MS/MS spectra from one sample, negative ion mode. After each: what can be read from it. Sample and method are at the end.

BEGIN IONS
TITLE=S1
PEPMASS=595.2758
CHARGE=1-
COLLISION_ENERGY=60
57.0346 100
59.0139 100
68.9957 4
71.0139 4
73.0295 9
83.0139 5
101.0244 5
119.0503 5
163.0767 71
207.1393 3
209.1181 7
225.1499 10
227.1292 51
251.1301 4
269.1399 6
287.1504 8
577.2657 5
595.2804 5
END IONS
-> Ion C30H43O12-, likely [M-H]- of C30H44O12; structure open. RT 7.3 min.
Peak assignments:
  57.0346: C3H5O-
  59.0139: C2H3O2-
  71.0139: C3H3O2-
  73.0295: C3H5O2-
  83.0139: C4H3O2-
  101.0244: C4H5O3-
  119.0503: C8H7O-
  163.0767: C10H11O2-
  209.1181: C12H17O3-
  225.1499: C13H21O3-
  227.1292: C12H19O4-
  269.1399: C14H21O5-
  287.1504: C14H23O6-
  577.2657: C30H41O11-
  595.2804: C30H43O12- precursor

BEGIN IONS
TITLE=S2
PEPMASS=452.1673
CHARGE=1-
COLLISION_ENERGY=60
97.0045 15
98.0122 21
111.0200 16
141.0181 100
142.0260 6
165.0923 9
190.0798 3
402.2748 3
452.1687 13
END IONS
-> Best formula C20H27N3O9 as [M-H]-; not identified further. RT 7.2 min.
Peak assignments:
  97.0045: C3HN2O2-
  98.0122: C3H2N2O2-•
  111.0200: C4H3N2O2-
  141.0181: C4H3N3O3-•
  142.0260: C4H4N3O3-
  165.0923: C10H13O2-
  452.1687: C20H26N3O9- precursor

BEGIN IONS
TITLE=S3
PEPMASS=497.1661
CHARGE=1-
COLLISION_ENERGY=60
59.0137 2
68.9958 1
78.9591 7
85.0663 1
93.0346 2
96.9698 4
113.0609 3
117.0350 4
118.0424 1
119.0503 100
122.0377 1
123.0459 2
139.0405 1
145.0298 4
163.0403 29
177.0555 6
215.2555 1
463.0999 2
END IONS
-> Ion formula C23H29O12-; adduct and structure open. RT 7.1 min.
Peak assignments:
  117.0350: C8H5O-
  119.0503: C8H7O-
  145.0298: C9H5O2-
  163.0403: C9H7O3-
  177.0555: C10H9O3-

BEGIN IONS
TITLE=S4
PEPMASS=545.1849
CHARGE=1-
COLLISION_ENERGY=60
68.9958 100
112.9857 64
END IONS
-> Ion formula C22H34NaO14-; adduct and structure open. Another ion of the same compound would help confirm this. RT 7.1 min.
Peak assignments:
  68.9958: CH2NaO2-
  112.9857: C2H2NaO4-

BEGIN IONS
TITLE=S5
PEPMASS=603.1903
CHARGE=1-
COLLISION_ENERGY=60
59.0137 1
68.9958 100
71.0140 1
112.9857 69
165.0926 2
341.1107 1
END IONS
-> Ion formula C24H36NaO16-; adduct and structure open. Another ion of the same compound would help confirm this. RT 7.2 min.
Peak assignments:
  68.9958: CH2NaO2-
  112.9857: C2H2NaO4-

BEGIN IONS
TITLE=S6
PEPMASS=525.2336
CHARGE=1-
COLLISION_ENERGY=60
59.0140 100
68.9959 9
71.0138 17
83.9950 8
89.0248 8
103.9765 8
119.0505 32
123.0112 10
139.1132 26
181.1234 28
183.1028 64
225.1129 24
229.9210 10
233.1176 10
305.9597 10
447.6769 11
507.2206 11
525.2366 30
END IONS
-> Ion C26H37O11-, likely [M-H]- of C26H38O11; structure open. RT 7.3 min.
Peak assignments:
  59.0140: C2H3O2-
  71.0138: C3H3O2-
  89.0248: C3H5O3-
  119.0505: C8H7O-
  139.1132: C9H15O-
  181.1234: C11H17O2-
  183.1028: C10H15O3-
  225.1129: C12H17O4-
  233.1176: C14H17O3-
  525.2366: C26H37O11- precursor

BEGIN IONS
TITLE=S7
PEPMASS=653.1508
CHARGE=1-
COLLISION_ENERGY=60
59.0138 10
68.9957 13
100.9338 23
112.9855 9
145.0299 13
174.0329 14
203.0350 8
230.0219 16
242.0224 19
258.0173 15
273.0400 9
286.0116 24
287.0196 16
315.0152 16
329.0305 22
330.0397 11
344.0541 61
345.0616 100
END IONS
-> Ion C32H29O15-, likely [M-H]- of C32H30O15; structure open. Class: Flavonoids. RT 7.1 min.
Candidates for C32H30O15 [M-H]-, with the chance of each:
  COc1cc(-c2oc3cc(O)cc(O)c3c(=O)c2OC2OC(CO)C(OC(=O)C=Cc3ccc(O)cc3)C(O)C2O)cc(OC)c1O 9%
  COc1cc(-c2oc3cc(O)cc(O)c3c(=O)c2OC2OC(COC(=O)C=Cc3ccc(O)cc3)C(O)C(O)C2O)cc(OC)c1O (in silico) 8%
  none of these 83%
Peak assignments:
  59.0138: C2H3O2-
  145.0299: C9H5O2-
  174.0329: C10H6O3-•
  203.0350: C11H7O4-
  273.0400: C14H9O6-
  329.0305: C16H9O8-
  344.0541: C17H12O8-•
  345.0616: C17H13O8-

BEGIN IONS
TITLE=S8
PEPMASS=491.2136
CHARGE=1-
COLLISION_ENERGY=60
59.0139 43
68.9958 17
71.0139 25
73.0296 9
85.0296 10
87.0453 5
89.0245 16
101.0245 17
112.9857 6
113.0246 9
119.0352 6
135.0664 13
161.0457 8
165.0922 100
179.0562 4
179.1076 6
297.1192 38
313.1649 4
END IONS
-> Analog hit: a known compound | CC(CCc1ccc(O)cc1)OC1OC(COC2OCC(O)(CO)C2O)C(O)C(O)C1O | [M+HCOO]- | delta -13.9793 | +H2 -O. That gives C21H34O10 ([M+HCOO]-). The scaffold is a hypothesis. RT 7.2 min.
Peak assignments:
  59.0139: C2H3O2-
  71.0139: C3H3O2-
  73.0296: C3H5O2-
  85.0296: C4H5O2-
  87.0453: C4H7O2-
  89.0245: C3H5O3-
  101.0245: C4H5O3-
  113.0246: C5H5O3-
  119.0352: C4H7O4-
  161.0457: C6H9O5-
  165.0922: C10H13O2-

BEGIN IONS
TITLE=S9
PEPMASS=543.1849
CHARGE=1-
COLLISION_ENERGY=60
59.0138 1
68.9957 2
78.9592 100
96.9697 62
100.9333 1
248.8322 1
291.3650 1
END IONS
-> Best ion formula, uncertain: C21H36O14P-. RT 7.4 min.
Peak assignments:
  78.9592: O3P-
  96.9697: H2O4P-

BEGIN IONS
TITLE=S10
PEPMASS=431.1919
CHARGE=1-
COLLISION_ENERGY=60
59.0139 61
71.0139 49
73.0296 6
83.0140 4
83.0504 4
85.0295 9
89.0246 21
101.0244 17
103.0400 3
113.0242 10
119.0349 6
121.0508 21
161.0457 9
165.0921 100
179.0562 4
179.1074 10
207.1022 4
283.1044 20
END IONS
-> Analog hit: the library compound | CC(CCc1ccc(O)cc1)OC1OC(COC2OCC(O)(CO)C2O)C(O)C(O)C1O | [M-H]- | delta -27.9949 | -CO. Ion C20H31O10-, neutral C20H32O10. The formula is firmer than the structure. RT 7.1 min.
Peak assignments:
  59.0139: C2H3O2-
  71.0139: C3H3O2-
  73.0296: C3H5O2-
  83.0140: C4H3O2-
  85.0295: C4H5O2-
  89.0246: C3H5O3-
  101.0244: C4H5O3-
  103.0400: C4H7O3-
  113.0242: C5H5O3-
  119.0349: C4H7O4-
  161.0457: C6H9O5-
  165.0921: C10H13O2-
  179.1074: C11H15O2-
  207.1022: C12H15O3-

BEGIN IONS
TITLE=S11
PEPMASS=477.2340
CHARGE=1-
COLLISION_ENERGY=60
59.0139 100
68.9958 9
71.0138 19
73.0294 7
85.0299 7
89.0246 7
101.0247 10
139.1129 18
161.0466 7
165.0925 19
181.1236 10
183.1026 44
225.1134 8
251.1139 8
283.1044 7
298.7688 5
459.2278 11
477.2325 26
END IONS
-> Ion formula C22H37O11-; adduct and structure open. RT 7.2 min.
Peak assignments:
  59.0139: C2H3O2-
  71.0138: C3H3O2-
  73.0294: C3H5O2-
  85.0299: C4H5O2-
  89.0246: C3H5O3-
  101.0247: C4H5O3-
  139.1129: C9H15O-
  161.0466: C6H9O5-
  165.0925: C10H13O2-
  181.1236: C11H17O2-
  183.1026: C10H15O3-
  225.1134: C12H17O4-
  251.1139: C10H19O7-
  283.1044: C10H19O9-
  477.2325: C22H37O11- precursor

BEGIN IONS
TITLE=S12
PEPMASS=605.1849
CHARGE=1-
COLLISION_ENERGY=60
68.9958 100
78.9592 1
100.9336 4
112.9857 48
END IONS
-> Ion formula C27H32F3O12-; adduct and structure open. Another ion of the same compound would help confirm this. RT 7.1 min.
Peak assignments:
  68.9958: CF3-
  112.9857: C2F3O2-

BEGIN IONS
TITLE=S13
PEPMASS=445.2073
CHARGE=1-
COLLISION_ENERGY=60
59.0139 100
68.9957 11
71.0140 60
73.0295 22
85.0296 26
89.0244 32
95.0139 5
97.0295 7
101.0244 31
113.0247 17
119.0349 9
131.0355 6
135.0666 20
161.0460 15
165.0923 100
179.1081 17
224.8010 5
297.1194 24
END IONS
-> Ion formula C21H33O10-; adduct and structure open. RT 7.4 min.
Peak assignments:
  59.0139: C2H3O2-
  71.0140: C3H3O2-
  73.0295: C3H5O2-
  85.0296: C4H5O2-
  89.0244: C3H5O3-
  95.0139: C5H3O2-
  97.0295: C5H5O2-
  101.0244: C4H5O3-
  113.0247: C5H5O3-
  119.0349: C4H7O4-
  131.0355: C5H7O4-
  135.0666: C5H11O4-
  161.0460: C6H9O5-
  165.0923: C10H13O2-
  179.1081: C11H15O2-
  297.1194: C11H21O9-

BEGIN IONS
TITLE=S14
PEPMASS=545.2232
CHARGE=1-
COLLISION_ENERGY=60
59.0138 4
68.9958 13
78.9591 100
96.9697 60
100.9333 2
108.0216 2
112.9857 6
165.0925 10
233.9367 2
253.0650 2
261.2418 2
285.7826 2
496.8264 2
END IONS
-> Unassigned. RT 7.3 min.

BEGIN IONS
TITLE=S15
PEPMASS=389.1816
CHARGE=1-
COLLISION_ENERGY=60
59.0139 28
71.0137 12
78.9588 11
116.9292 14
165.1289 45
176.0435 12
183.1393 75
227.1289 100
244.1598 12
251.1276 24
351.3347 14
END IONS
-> Ion C18H29O9-, likely [M-H]- of C18H30O9; structure open. RT 7.4 min.
Peak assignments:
  59.0139: C2H3O2-
  71.0137: C3H3O2-
  165.1289: C11H17O-
  183.1393: C11H19O2-
  227.1289: C12H19O4-

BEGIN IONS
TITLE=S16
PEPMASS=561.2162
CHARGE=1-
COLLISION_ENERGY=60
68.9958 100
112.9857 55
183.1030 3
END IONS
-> Ion formula C23H38NaO14-; adduct and structure open. Another ion of the same compound would help confirm this. RT 7.3 min.
Peak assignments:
  68.9958: CH2NaO2-
  112.9857: C2H2NaO4-

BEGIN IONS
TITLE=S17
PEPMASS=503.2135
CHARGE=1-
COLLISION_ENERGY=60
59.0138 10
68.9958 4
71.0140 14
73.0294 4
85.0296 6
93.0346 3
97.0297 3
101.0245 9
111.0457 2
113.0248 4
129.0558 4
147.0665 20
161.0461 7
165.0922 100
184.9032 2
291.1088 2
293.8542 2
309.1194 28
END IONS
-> Ion C23H35O12-, likely [M+HCOO]- of C22H34O10; structure open. RT 7.2 min.
Peak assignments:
  59.0138: C2H3O2-
  71.0140: C3H3O2-
  73.0294: C3H5O2-
  85.0296: C4H5O2-
  101.0245: C4H5O3-
  147.0665: C6H11O4-
  161.0461: C6H9O5-
  165.0922: C10H13O2-
  309.1194: C12H21O9-

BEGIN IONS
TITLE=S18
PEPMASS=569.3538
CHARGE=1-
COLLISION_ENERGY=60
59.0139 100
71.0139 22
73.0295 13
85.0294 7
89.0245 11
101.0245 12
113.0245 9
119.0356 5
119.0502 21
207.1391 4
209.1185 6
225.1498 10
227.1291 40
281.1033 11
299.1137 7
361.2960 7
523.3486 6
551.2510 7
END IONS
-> Ion formula C27H53O12-; adduct and structure open. RT 7.1 min.
Peak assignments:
  59.0139: C2H3O2-
  71.0139: C3H3O2-
  73.0295: C3H5O2-
  85.0294: C4H5O2-
  89.0245: C3H5O3-
  101.0245: C4H5O3-
  113.0245: C5H5O3-
  119.0356: C4H7O4-
  119.0502: C8H7O-
  207.1391: C13H19O2-
  209.1185: C12H17O3-
  225.1498: C13H21O3-
  227.1291: C12H19O4-
  281.1033: C14H17O6-
  299.1137: C14H19O7-
  361.2960: C20H41O5-
  523.3486: C26H51O10-

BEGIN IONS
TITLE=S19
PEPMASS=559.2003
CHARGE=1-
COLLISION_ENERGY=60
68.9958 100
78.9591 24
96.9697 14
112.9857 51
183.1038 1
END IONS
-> Ion formula C23H36NaO14-; adduct and structure open. Another ion of the same compound would help confirm this. RT 7.4 min.
Peak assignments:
  68.9958: CH2NaO2-
  112.9857: C2H2NaO4-

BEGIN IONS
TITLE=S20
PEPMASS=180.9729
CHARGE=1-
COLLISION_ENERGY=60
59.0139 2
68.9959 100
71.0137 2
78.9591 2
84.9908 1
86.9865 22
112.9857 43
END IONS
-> Not annotated. RT 7.4 min.

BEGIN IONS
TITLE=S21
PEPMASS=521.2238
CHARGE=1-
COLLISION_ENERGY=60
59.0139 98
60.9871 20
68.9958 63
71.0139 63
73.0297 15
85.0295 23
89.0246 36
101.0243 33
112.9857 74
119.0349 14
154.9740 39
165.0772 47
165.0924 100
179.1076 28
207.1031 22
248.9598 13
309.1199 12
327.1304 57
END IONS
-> Ion formula C23H37O13-; adduct and structure open. RT 7.3 min.
Peak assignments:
  59.0139: C2H3O2-
  71.0139: C3H3O2-
  73.0297: C3H5O2-
  85.0295: C4H5O2-
  89.0246: C3H5O3-
  101.0243: C4H5O3-
  119.0349: C4H7O4-
  165.0772: C6H13O5-
  165.0924: C10H13O2-
  179.1076: C11H15O2-
  207.1031: C12H15O3-
  309.1199: C12H21O9-
  327.1304: C12H23O10-

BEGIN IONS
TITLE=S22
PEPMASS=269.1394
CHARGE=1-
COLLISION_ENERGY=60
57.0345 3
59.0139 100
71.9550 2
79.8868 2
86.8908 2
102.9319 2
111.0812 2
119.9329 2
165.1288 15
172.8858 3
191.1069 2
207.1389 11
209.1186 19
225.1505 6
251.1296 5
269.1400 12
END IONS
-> Ion formula C14H21O5-; adduct and structure open. RT 7.4 min.
Peak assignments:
  59.0139: C2H3O2-
  165.1288: C11H17O-
  207.1389: C13H19O2-
  209.1186: C12H17O3-
  225.1505: C13H21O3-
  251.1296: C14H19O4-
  269.1400: C14H21O5- precursor

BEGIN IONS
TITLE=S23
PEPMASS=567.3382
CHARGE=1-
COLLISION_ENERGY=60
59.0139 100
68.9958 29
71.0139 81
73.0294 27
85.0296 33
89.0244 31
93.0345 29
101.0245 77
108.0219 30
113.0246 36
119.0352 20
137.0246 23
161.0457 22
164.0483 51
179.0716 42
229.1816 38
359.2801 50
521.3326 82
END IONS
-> Ion formula C27H51O12-; adduct and structure open. RT 7.2 min.
Peak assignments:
  59.0139: C2H3O2-
  71.0139: C3H3O2-
  73.0294: C3H5O2-
  85.0296: C4H5O2-
  89.0244: C3H5O3-
  93.0345: C6H5O-
  101.0245: C4H5O3-
  108.0219: C6H4O2-•
  113.0246: C5H5O3-
  119.0352: C4H7O4-
  137.0246: C7H5O3-
  161.0457: C6H9O5-
  164.0483: C9H8O3-•
  179.0716: C10H11O3-
  229.1816: C13H25O3-
  359.2801: C20H39O5-
  521.3326: C26H49O10-

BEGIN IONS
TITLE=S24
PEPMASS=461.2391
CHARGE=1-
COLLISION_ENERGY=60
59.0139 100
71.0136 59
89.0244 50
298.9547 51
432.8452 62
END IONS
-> Ion formula C22H37O10-; adduct and structure open. RT 7.3 min.
Peak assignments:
  59.0139: C2H3O2-
  71.0136: C3H3O2-
  89.0244: C3H5O3-

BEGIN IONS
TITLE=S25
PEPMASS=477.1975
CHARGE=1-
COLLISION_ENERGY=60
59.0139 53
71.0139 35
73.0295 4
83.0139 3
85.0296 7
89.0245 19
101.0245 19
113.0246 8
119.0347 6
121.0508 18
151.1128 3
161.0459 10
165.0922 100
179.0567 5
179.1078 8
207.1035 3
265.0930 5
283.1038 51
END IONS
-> Ion formula C21H33O12-; adduct and structure open. RT 7.1 min.
Peak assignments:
  59.0139: C2H3O2-
  71.0139: C3H3O2-
  73.0295: C3H5O2-
  85.0296: C4H5O2-
  89.0245: C3H5O3-
  101.0245: C4H5O3-
  113.0246: C5H5O3-
  119.0347: C4H7O4-
  121.0508: C4H9O4-
  161.0459: C6H9O5-
  165.0922: C10H13O2-
  179.0567: C6H11O6-
  179.1078: C11H15O2-
  265.0930: C10H17O8-
  283.1038: C10H19O9-

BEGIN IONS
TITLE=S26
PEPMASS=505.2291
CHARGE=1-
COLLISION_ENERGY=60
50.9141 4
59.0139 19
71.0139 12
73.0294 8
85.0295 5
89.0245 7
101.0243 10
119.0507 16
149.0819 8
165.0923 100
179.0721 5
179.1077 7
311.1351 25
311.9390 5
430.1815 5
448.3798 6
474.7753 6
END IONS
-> Ion formula C23H37O12-; adduct and structure open. RT 7.3 min.
Peak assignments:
  59.0139: C2H3O2-
  71.0139: C3H3O2-
  73.0294: C3H5O2-
  85.0295: C4H5O2-
  89.0245: C3H5O3-
  101.0243: C4H5O3-
  119.0507: C8H7O-
  149.0819: C6H13O4-
  165.0923: C10H13O2-
  179.0721: C10H11O3-
  179.1077: C11H15O2-
  311.1351: C12H23O9-

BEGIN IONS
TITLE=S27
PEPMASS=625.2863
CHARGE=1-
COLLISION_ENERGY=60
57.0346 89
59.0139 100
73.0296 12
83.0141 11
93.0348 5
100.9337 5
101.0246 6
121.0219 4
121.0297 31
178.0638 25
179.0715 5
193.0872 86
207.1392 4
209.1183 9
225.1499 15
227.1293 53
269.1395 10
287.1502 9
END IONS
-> Best ion formula, uncertain: C31H45O13-. RT 7.3 min.
Peak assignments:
  57.0346: C3H5O-
  59.0139: C2H3O2-
  73.0296: C3H5O2-
  83.0141: C4H3O2-
  93.0348: C6H5O-
  101.0246: C4H5O3-
  121.0297: C7H5O2-
  178.0638: C10H10O3-•
  179.0715: C10H11O3-
  193.0872: C11H13O3-
  207.1392: C13H19O2-
  209.1183: C12H17O3-
  225.1499: C13H21O3-
  227.1293: C12H19O4-
  269.1395: C14H21O5-
  287.1502: C14H23O6-

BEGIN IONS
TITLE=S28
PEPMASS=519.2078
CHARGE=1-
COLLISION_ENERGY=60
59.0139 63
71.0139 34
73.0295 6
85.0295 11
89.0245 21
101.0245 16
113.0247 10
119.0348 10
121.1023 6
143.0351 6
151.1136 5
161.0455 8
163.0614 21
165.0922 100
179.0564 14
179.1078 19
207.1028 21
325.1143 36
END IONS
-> Ion C23H35O13-, likely [M+HCOO]- of C22H34O11; structure open. RT 7.1 min.
Peak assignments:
  59.0139: C2H3O2-
  71.0139: C3H3O2-
  73.0295: C3H5O2-
  85.0295: C4H5O2-
  89.0245: C3H5O3-
  101.0245: C4H5O3-
  113.0247: C5H5O3-
  119.0348: C4H7O4-
  121.1023: C9H13-
  143.0351: C6H7O4-
  151.1136: C10H15O-
  161.0455: C6H9O5-
  163.0614: C6H11O5-
  165.0922: C10H13O2-
  179.0564: C6H11O6-
  179.1078: C11H15O2-
  207.1028: C12H15O3-
  325.1143: C12H21O10-

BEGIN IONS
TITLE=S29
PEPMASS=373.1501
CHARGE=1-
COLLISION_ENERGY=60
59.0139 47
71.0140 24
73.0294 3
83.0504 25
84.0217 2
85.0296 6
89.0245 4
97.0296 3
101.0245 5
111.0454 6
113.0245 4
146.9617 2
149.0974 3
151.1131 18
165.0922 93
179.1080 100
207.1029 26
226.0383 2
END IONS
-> Ion C17H25O9-, likely [M+HCOO]- of C16H24O7; structure open. RT 7.3 min.
Peak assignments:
  59.0139: C2H3O2-
  71.0140: C3H3O2-
  83.0504: C5H7O-
  85.0296: C4H5O2-
  101.0245: C4H5O3-
  111.0454: C6H7O2-
  151.1131: C10H15O-
  165.0922: C10H13O2-
  179.1080: C11H15O2-
  207.1029: C12H15O3-

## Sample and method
Source: Quercus ilex
Mass spectrometer: Thermo Q Exactive Orbitrap
Study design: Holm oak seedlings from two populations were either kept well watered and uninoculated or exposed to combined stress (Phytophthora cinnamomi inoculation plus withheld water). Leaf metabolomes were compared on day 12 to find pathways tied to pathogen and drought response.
Method: negative mode
Treatment: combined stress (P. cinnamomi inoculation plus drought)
Time: day 12
Material: leaf
Sample: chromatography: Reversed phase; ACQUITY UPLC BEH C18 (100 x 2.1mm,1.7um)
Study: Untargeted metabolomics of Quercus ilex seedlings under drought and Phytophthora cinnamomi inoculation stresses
